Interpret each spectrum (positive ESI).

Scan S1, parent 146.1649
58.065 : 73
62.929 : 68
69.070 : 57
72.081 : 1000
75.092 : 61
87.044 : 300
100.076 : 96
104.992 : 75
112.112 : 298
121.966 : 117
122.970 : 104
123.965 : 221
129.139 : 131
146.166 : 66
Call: [M+H]+ of C7H19N3: spermidine, NCCCCNCCCN, or an isomer much like it. Class: Organonitrogen compounds. (p = 0.90). Retention 6.7 min. Energy setting: 40.
Chance of each structure for C7H19N3 [M+H]+: spermidine, NCCCCNCCCN: 49% | none of these: 51%
Peak assignments: 146.166 C7H20N3+ (precursor) | 129.139 C7H17N2+ (loss of NH3) | 75.092 C3H11N2+ (loss of C4H9N) | 72.081 C4H10N+ (loss of C3H10N2) | 69.070 C5H9+ (loss of C2H11N3) | 58.065 C3H8N+ (loss of C4H12N2)

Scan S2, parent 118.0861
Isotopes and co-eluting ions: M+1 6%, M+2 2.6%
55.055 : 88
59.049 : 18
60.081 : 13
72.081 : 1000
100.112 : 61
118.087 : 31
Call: Composition C5H12NO2+; not identified further. Class: Carboxylic acids and derivatives. (p = 1.00). Retention 7.1 min. Energy setting: 40.
Peak assignments: 118.087 C5H12NO2+ (precursor) | 72.081 C4H10N+ (loss of CH2O2) | 55.055 C4H7+ (loss of CH5NO2)

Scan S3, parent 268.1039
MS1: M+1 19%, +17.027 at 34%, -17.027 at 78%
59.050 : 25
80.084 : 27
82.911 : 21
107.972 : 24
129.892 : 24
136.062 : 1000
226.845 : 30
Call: Composition C10H14N5O4+; not identified further. (p = 0.99). Retention 5.8 min. Energy setting: 40.
Chance of each structure for C10H13N5O4 [M+H]+: Adenosine, Nc1ncnc2c1ncn2C1OC(CO)C(O)C1O: 30% | 2-(hydroxymethyl)-5-(2-imino-1H-purin-9-yl)oxolane-3,4-diol, N=c1nc2c(c[nH]1)ncn2C1OC(CO)C(O)C1O: 6% | none of these: 64%
Peak assignments: 136.062 C5H6N5+ (loss of C5H8O4)

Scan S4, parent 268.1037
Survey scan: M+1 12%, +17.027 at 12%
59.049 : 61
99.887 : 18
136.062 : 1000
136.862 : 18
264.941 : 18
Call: Composition C10H14N5O4+; not identified further. (p = 1.00). Retention 6.6 min. Energy setting: 40.
Chance of each structure for C10H13N5O4 [M+H]+: Adenosine, Nc1ncnc2c1ncn2C1OC(CO)C(O)C1O: 27% | 2-(hydroxymethyl)-5-(2-imino-1H-purin-9-yl)oxolane-3,4-diol, N=c1nc2c(c[nH]1)ncn2C1OC(CO)C(O)C1O: 6% | none of these: 67%
Peak assignments: 136.062 C5H6N5+ (loss of C5H8O4) | 59.049 C3H7O+

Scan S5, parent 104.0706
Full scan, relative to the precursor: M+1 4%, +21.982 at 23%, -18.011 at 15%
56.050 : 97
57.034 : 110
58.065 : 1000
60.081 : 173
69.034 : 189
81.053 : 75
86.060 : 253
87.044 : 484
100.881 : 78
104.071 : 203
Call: Likely formula C4H9NO2 ([M+H]+, ion C4H10NO2+). (p = 0.89). Retention 5.2 min. Energy setting: 40.
Peak assignments: 104.071 C4H10NO2+ (precursor) | 87.044 C4H7O2+ (loss of NH3) | 86.060 C4H8NO+ (loss of H2O) | 69.034 C4H5O+ (loss of H2O + NH3) | 60.081 C3H10N+ (loss of CO2) | 58.065 C3H8N+ (loss of CH2O2) | 57.034 C3H5O+ (loss of CH5NO) | 56.050 C3H6N+ (loss of CH4O2)

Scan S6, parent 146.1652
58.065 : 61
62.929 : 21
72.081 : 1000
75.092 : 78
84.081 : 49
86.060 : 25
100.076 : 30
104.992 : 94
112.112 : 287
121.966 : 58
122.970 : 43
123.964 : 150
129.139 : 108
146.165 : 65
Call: Neutral formula C7H19N3 ([M+H]+); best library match spermidine, SMILES NCCCCNCCCN. Class: Organic nitrogen compounds / Organonitrogen compounds. Retention 5.3 min. Energy setting: 40.
Peak assignments: 146.165 C7H20N3+ (precursor) | 129.139 C7H17N2+ (loss of NH3) | 75.092 C3H11N2+ (loss of C4H9N) | 72.081 C4H10N+ (loss of C3H10N2) | 58.065 C3H8N+ (loss of C4H12N2)

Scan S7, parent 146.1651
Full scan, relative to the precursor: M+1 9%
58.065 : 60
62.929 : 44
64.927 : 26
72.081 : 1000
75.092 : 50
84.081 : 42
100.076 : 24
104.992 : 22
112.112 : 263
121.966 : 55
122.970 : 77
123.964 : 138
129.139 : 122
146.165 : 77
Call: C7H19N3, seen as [M+H]+. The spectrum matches spermidine, NCCCCNCCCN (MSI level 2). Belongs to Organic nitrogen compounds / Organonitrogen compounds. Retention 4.9 min. Energy setting: 40.
Peak assignments: 146.165 C7H20N3+ (precursor) | 129.139 C7H17N2+ (loss of NH3) | 75.092 C3H11N2+ (loss of C4H9N) | 72.081 C4H10N+ (loss of C3H10N2) | 58.065 C3H8N+ (loss of C4H12N2)

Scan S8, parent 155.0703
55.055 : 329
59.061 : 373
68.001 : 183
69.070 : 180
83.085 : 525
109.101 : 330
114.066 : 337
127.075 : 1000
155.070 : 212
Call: Composition C8H11O3+; not identified further. (p = 0.95). Retention 5.4 min. Energy setting: 40.
Peak assignments: 155.070 C8H11O3+ (precursor) | 127.075 C7H11O2+ (loss of CO) | 83.085 C6H11+ (loss of C2O3) | 69.070 C5H9+ (loss of C3H2O3) | 55.055 C4H7+ (loss of C4H4O3)

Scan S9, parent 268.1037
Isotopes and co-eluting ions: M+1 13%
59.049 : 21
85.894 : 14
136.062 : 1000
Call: Composition C10H14N5O4+; not identified further. (p = 0.99). Retention 6.4 min. Energy setting: 40.
Chance of each structure for C10H13N5O4 [M+H]+: Adenosine, Nc1ncnc2c1ncn2C1OC(CO)C(O)C1O: 27% | 2-(hydroxymethyl)-5-(2-imino-1H-purin-9-yl)oxolane-3,4-diol, N=c1nc2c(c[nH]1)ncn2C1OC(CO)C(O)C1O: 5% | none of these: 68%
Peak assignments: 136.062 C5H6N5+ (loss of C5H8O4)

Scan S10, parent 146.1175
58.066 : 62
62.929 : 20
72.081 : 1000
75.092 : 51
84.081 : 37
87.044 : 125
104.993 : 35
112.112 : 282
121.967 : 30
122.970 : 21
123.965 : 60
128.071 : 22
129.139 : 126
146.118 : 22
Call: Composition C7H16NO2+; not identified further. Class: Carboxylic acids and derivatives. (p = 1.00). Retention 6.2 min. Energy setting: 40.
Peak assignments: 146.118 C7H16NO2+ (precursor) | 87.044 C4H7O2+ (loss of C3H9N) | 72.081 C4H10N+ (loss of C3H6O2) | 58.066 C3H8N+ (loss of C4H8O2)

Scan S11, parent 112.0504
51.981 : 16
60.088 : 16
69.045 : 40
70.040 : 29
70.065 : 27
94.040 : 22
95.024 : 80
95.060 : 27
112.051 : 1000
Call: Likely formula C4H5N3O ([M+H]+, ion C4H6N3O+). Class: Diazines. (p = 0.97). Retention 6.8 min. Energy setting: 40.
Chance of each structure for C4H5N3O [M+H]+: Cytosine, N=c1ccnc(O)[nH]1: 36% | Isocytosine, Nc1nc(=O)cc[nH]1: 15% | none of these: 49%
Peak assignments: 112.051 C4H6N3O+ (precursor) | 95.024 C4H3N2O+ (loss of NH3) | 94.040 C4H4N3+ (loss of H2O) | 69.045 C3H5N2+ (loss of HNCO)

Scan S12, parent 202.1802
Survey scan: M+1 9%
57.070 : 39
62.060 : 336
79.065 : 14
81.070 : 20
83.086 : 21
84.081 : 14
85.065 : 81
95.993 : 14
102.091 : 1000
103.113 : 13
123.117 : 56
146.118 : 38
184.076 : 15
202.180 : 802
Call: C11H23NO2, seen as [M+H]+. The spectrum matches 4-Hydroxy-1-(2-hydroxyethyl)-2,2,6,6-tetramethylpiperidine, CC1(C)CC(O)CC(C)(C)N1CCO (MSI level 2). Retention 6.0 min. Energy setting: 40.
Peak assignments: 202.180 C11H24NO2+ (precursor) | 146.118 C7H16NO2+ (loss of C4H8) | 123.117 C9H15+ (loss of C2H9NO2) | 102.091 C5H12NO+ (loss of C6H12O) | 85.065 C5H9O+ (loss of C6H15NO) | 84.081 C5H10N+ tetrahydropyridinium (piperidine type) | 83.086 C6H11+ (loss of C5H13NO2) | 81.070 C6H9+ (loss of C5H15NO2) | 62.060 C2H8NO+ (loss of C9H16O)

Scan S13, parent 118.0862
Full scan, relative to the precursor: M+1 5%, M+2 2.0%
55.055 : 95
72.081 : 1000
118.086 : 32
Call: Composition C5H12NO2+; not identified further. Class: Carboxylic acids and derivatives. (p = 1.00). Retention 5.7 min. Energy setting: 40.
Peak assignments: 118.086 C5H12NO2+ (precursor) | 72.081 C4H10N+ (loss of CH2O2) | 55.055 C4H7+ (loss of CH5NO2)

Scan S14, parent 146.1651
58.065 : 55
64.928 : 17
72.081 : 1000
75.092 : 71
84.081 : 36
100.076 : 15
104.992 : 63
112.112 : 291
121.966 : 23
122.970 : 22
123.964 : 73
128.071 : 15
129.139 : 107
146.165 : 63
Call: [M+H]+, C7H19N3, NCCCCNCCCN, spermidine [level 2]. (Organonitrogen compounds). Retention 5.7 min. Energy setting: 40.
Peak assignments: 146.165 C7H20N3+ (precursor) | 129.139 C7H17N2+ (loss of NH3) | 75.092 C3H11N2+ (loss of C4H9N) | 72.081 C4H10N+ (loss of C3H10N2) | 58.065 C3H8N+ (loss of C4H12N2)

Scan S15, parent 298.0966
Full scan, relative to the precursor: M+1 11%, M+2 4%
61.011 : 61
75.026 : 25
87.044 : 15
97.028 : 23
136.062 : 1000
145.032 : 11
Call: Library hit: 5'-methylthioadenosine; C11H15N5O3S; [M+H]+; C1(n2cnc3c(N)ncnc32)OC(CSC)C(O)C1O. Compound class: 5-deoxyribonucleosides. Retention 5.2 min. Energy setting: 40.
Peak assignments: 145.032 C6H9O2S+ (loss of C5H7N5O) | 136.062 C5H6N5+ protonated adenine | 97.028 C5H5O2+ | 75.026 C3H7S+ | 61.011 C2H5S+

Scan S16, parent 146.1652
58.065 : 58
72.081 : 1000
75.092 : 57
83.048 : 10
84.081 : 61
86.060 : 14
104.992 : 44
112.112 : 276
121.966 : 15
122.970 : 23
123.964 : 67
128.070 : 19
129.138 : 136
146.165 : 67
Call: [M+H]+ of spermidine (C7H19N3); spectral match. NCCCCNCCCN. Compound class: Organonitrogen compounds. Retention 5.9 min. Energy setting: 40.
Peak assignments: 146.165 C7H20N3+ (precursor) | 129.138 C7H17N2+ (loss of NH3) | 75.092 C3H11N2+ (loss of C4H9N) | 72.081 C4H10N+ (loss of C3H10N2) | 58.065 C3H8N+ (loss of C4H12N2)

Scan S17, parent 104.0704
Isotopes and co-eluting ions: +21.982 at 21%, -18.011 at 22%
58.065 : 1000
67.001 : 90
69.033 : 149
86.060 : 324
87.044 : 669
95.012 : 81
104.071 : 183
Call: Likely formula C4H9NO2 ([M+H]+, ion C4H10NO2+). (p = 0.99). Retention 7.2 min. Energy setting: 40.
Chance of each structure for C4H9NO2 [M+H]+: gamma-Aminobutyric acid, NCCCC(=O)O: 21% | none of these: 79%
Peak assignments: 104.071 C4H10NO2+ (precursor) | 87.044 C4H7O2+ (loss of NH3) | 86.060 C4H8NO+ (loss of H2O) | 69.033 C4H5O+ (loss of H2O + NH3) | 58.065 C3H8N+ (loss of CH2O2)

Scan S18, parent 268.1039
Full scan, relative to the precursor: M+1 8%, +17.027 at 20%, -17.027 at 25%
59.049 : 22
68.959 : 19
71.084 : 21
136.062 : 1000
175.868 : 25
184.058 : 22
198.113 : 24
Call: Composition C10H14N5O4+; not identified further. (p = 0.97). Retention 6.0 min. Energy setting: 40.
Chance of each structure for C10H13N5O4 [M+H]+: Adenosine, Nc1ncnc2c1ncn2C1OC(CO)C(O)C1O: 21% | 2-(hydroxymethyl)-5-(2-imino-1H-purin-9-yl)oxolane-3,4-diol, N=c1nc2c(c[nH]1)ncn2C1OC(CO)C(O)C1O: 7% | Nc1nncc2c1ncn2C1OC(CO)C(O)C1O: 3% | none of these: 69%
Peak assignments: 136.062 C5H6N5+ (loss of C5H8O4)

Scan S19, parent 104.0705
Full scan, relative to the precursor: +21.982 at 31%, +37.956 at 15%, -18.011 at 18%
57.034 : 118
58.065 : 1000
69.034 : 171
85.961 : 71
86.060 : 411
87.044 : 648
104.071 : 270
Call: Likely formula C4H9NO2 ([M+H]+, ion C4H10NO2+). (p = 0.98). Retention 6.7 min. Energy setting: 40.
Chance of each structure for C4H9NO2 [M+H]+: gamma-Aminobutyric acid, NCCCC(=O)O: 21% | none of these: 79%
Peak assignments: 104.071 C4H10NO2+ (precursor) | 87.044 C4H7O2+ (loss of NH3) | 86.060 C4H8NO+ (loss of H2O) | 69.034 C4H5O+ (loss of H2O + NH3) | 58.065 C3H8N+ (loss of CH2O2) | 57.034 C3H5O+ (loss of CH5NO)

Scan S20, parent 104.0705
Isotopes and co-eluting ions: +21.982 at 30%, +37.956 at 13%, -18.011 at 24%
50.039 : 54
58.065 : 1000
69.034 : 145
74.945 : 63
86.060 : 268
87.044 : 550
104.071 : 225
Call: Likely formula C4H9NO2 ([M+H]+, ion C4H10NO2+). (p = 0.99). Retention 7.0 min. Energy setting: 40.
Chance of each structure for C4H9NO2 [M+H]+: gamma-Aminobutyric acid, NCCCC(=O)O: 21% | none of these: 79%
Peak assignments: 104.071 C4H10NO2+ (precursor) | 87.044 C4H7O2+ (loss of NH3) | 86.060 C4H8NO+ (loss of H2O) | 69.034 C4H5O+ (loss of H2O + NH3) | 58.065 C3H8N+ (loss of CH2O2)

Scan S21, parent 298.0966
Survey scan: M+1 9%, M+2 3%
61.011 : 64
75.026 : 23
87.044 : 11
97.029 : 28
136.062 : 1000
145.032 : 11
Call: Neutral formula C11H15N5O3S ([M+H]+); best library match 5'-methylthioadenosine, SMILES CSCC1OC(n2cnc3c(N)ncnc32)C(O)C1O. Class: 5-deoxyribonucleosides. Retention 5.0 min. Energy setting: 40.
Peak assignments: 145.032 C6H9O2S+ (loss of C5H7N5O) | 136.062 C5H6N5+ protonated adenine | 97.029 C5H5O2+ | 75.026 C3H7S+ | 61.011 C2H5S+

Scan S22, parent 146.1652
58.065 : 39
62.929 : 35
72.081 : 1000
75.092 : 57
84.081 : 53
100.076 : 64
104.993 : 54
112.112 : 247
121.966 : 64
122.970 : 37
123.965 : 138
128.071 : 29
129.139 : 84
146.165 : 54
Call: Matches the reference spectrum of spermidine. Formula C7H19N3, ion [M+H]+, structure NCCCCNCCCN. Belongs to Organic nitrogen compounds / Organonitrogen compounds. Retention 6.1 min. Energy setting: 40.
Peak assignments: 146.165 C7H20N3+ (precursor) | 129.139 C7H17N2+ (loss of NH3) | 75.092 C3H11N2+ (loss of C4H9N) | 72.081 C4H10N+ (loss of C3H10N2) | 58.065 C3H8N+ (loss of C4H12N2)

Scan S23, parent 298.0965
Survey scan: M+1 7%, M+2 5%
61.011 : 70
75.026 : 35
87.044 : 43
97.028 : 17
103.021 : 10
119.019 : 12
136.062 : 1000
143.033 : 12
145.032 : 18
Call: Neutral formula C11H15N5O3S ([M+H]+); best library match 5'-methylthioadenosine, SMILES n1cnc(N)c2ncn(C3OC(CSC)C(O)C3O)c12. Belongs to 5-deoxyribonucleosides. Retention 5.4 min. Energy setting: 40.
Peak assignments: 145.032 C6H9O2S+ (loss of C5H7N5O) | 136.062 C5H6N5+ protonated adenine | 97.028 C5H5O2+ | 75.026 C3H7S+ | 61.011 C2H5S+

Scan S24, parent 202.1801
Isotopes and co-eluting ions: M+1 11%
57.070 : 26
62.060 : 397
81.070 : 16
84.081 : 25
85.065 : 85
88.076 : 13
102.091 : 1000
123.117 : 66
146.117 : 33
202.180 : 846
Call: [M+H]+, C11H23NO2, CC1(C)CC(O)CC(C)(C)N1CCO, 4-Hydroxy-1-(2-hydroxyethyl)-2,2,6,6-tetramethylpiperidine [level 2]. Retention 5.8 min. Energy setting: 40.
Peak assignments: 202.180 C11H24NO2+ (precursor) | 146.117 C7H16NO2+ (loss of C4H8) | 123.117 C9H15+ (loss of C2H9NO2) | 102.091 C5H12NO+ (loss of C6H12O) | 88.076 C4H10NO+ (loss of C7H14O) | 85.065 C5H9O+ (loss of C6H15NO) | 84.081 C5H10N+ tetrahydropyridinium (piperidine type) | 81.070 C6H9+ (loss of C5H15NO2) | 62.060 C2H8NO+ (loss of C9H16O)

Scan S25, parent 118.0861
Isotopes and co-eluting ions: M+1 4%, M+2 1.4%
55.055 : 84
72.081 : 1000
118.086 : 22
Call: Composition C5H12NO2+; not identified further. Class: Carboxylic acids and derivatives. (p = 1.00). Retention 6.3 min. Energy setting: 40.
Peak assignments: 118.086 C5H12NO2+ (precursor) | 72.081 C4H10N+ (loss of CH2O2) | 55.055 C4H7+ (loss of CH5NO2)

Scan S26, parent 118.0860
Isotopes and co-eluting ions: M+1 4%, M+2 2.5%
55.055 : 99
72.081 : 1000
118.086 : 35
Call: Composition C5H12NO2+; not identified further. Class: Carboxylic acids and derivatives. (p = 1.00). Retention 6.7 min. Energy setting: 40.
Peak assignments: 118.086 C5H12NO2+ (precursor) | 72.081 C4H10N+ (loss of CH2O2) | 55.055 C4H7+ (loss of CH5NO2)

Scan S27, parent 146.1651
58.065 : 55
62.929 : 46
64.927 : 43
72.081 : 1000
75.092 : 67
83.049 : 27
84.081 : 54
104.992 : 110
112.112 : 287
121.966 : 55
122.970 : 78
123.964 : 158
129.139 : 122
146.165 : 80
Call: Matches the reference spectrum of spermidine. Formula C7H19N3, ion [M+H]+, structure NCCCCNCCCN. Belongs to Organic nitrogen compounds > Organonitrogen compounds. Retention 5.1 min. Energy setting: 40.
Peak assignments: 146.165 C7H20N3+ (precursor) | 129.139 C7H17N2+ (loss of NH3) | 75.092 C3H11N2+ (loss of C4H9N) | 72.081 C4H10N+ (loss of C3H10N2) | 58.065 C3H8N+ (loss of C4H12N2)

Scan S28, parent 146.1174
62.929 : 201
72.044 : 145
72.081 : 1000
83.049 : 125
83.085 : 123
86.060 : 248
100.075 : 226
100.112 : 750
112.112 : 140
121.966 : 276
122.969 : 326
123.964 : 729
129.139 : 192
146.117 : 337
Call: Composition C7H16NO2+; not identified further. (p = 1.00). Retention 7.0 min. Energy setting: 40.
Peak assignments: 146.117 C7H16NO2+ (precursor) | 100.112 C6H14N+ (loss of CH2O2) | 100.075 C5H10NO+ (loss of C2H6O) | 86.060 C4H8NO+ (loss of C3H8O) | 83.085 C6H11+ (loss of CH5NO2) | 83.049 C5H7O+ (loss of C2H9NO) | 72.081 C4H10N+ (loss of C3H6O2) | 72.044 C3H6NO+ (loss of C4H10O)

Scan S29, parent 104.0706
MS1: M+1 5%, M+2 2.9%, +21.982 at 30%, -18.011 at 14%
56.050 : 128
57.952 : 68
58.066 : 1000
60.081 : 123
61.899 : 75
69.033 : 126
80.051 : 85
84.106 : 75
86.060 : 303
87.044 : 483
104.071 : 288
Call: Likely formula C4H9NO2 ([M+H]+, ion C4H10NO2+). (p = 0.88). Retention 5.0 min. Energy setting: 40.
Peak assignments: 104.071 C4H10NO2+ (precursor) | 87.044 C4H7O2+ (loss of NH3) | 86.060 C4H8NO+ (loss of H2O) | 69.033 C4H5O+ (loss of H2O + NH3) | 60.081 C3H10N+ (loss of CO2) | 58.066 C3H8N+ (loss of CH2O2) | 56.050 C3H6N+ (loss of CH4O2)

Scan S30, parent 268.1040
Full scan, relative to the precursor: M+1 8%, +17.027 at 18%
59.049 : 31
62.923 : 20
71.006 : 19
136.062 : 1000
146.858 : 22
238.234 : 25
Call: Composition C10H14N5O4+; not identified further. (p = 0.99). Retention 6.2 min. Energy setting: 40.
Chance of each structure for C10H13N5O4 [M+H]+: Adenosine, Nc1ncnc2c1ncn2C1OC(CO)C(O)C1O: 24% | 2-(hydroxymethyl)-5-(2-imino-1H-purin-9-yl)oxolane-3,4-diol, N=c1nc2c(c[nH]1)ncn2C1OC(CO)C(O)C1O: 6% | Nc1nncc2c1ncn2C1OC(CO)C(O)C1O: 3% | none of these: 67%
Peak assignments: 136.062 C5H6N5+ (loss of C5H8O4)

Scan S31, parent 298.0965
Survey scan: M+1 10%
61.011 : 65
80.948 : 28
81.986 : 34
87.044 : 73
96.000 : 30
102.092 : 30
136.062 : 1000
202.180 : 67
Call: Best structure, with high confidence: 5'-methylthioadenosine, CSCC1OC(n2cnc3c(N)ncnc32)C(O)C1O (C11H15N5O3S, [M+H]+). Class: 5'-deoxyribonucleosides. (p = 0.93). Retention 5.6 min. Energy setting: 40.
Chance of each structure for C11H15N5O3S [M+H]+: 5'-methylthioadenosine, CSCC1OC(n2cnc3c(N)ncnc32)C(O)C1O: 93% | none of these: 7%
Peak assignments: 136.062 C5H6N5+ protonated adenine | 87.044 C4H7O2+ | 61.011 C2H5S+

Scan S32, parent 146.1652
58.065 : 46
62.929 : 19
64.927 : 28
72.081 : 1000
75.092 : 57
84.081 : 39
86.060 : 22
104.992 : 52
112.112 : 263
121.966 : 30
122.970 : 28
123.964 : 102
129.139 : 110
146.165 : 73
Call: Neutral formula C7H19N3 ([M+H]+); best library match spermidine, SMILES NCCCCNCCCN. Class: Organonitrogen compounds. Retention 5.5 min. Energy setting: 40.
Peak assignments: 146.165 C7H20N3+ (precursor) | 129.139 C7H17N2+ (loss of NH3) | 75.092 C3H11N2+ (loss of C4H9N) | 72.081 C4H10N+ (loss of C3H10N2) | 58.065 C3H8N+ (loss of C4H12N2)

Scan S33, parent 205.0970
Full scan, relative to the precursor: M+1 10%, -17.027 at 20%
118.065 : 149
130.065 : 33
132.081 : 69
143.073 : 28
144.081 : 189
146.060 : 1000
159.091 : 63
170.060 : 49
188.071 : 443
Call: C11H12N2O2, seen as [M+H]+. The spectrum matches Tryptophan, NC(Cc1c[nH]c2ccccc12)C(=O)O (MSI level 2). Compound class: Organoheterocyclic compounds > Indoles and derivatives. Retention 7.2 min. Energy setting: 40.
Peak assignments: 188.071 C11H10NO2+ (loss of NH3) | 170.060 C11H8NO+ (loss of H2O + NH3) | 159.091 C10H11N2+ tryptophan immonium | 146.060 C9H8NO+ (loss of C2H5NO) | 144.081 C10H10N+ (loss of CH3NO2) | 132.081 C9H10N+ (loss of C2H3NO2) | 130.065 C9H8N+ indolylmethyl (quinolinium) | 118.065 C8H8N+ (loss of C3H5NO2)

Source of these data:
Sample origin: Mus musculus
Mass spectrometer: Thermo Q Exactive Plus Orbitrap
Sample metadata: genotype: wild type; material: bone marrow-derived macrophages; dose: 20 ng/mL; time: 16 hours; treatment: IL-4; chromatography: HILIC; XBridge Amide (100 x 4.6mm, 3.5um)
Project: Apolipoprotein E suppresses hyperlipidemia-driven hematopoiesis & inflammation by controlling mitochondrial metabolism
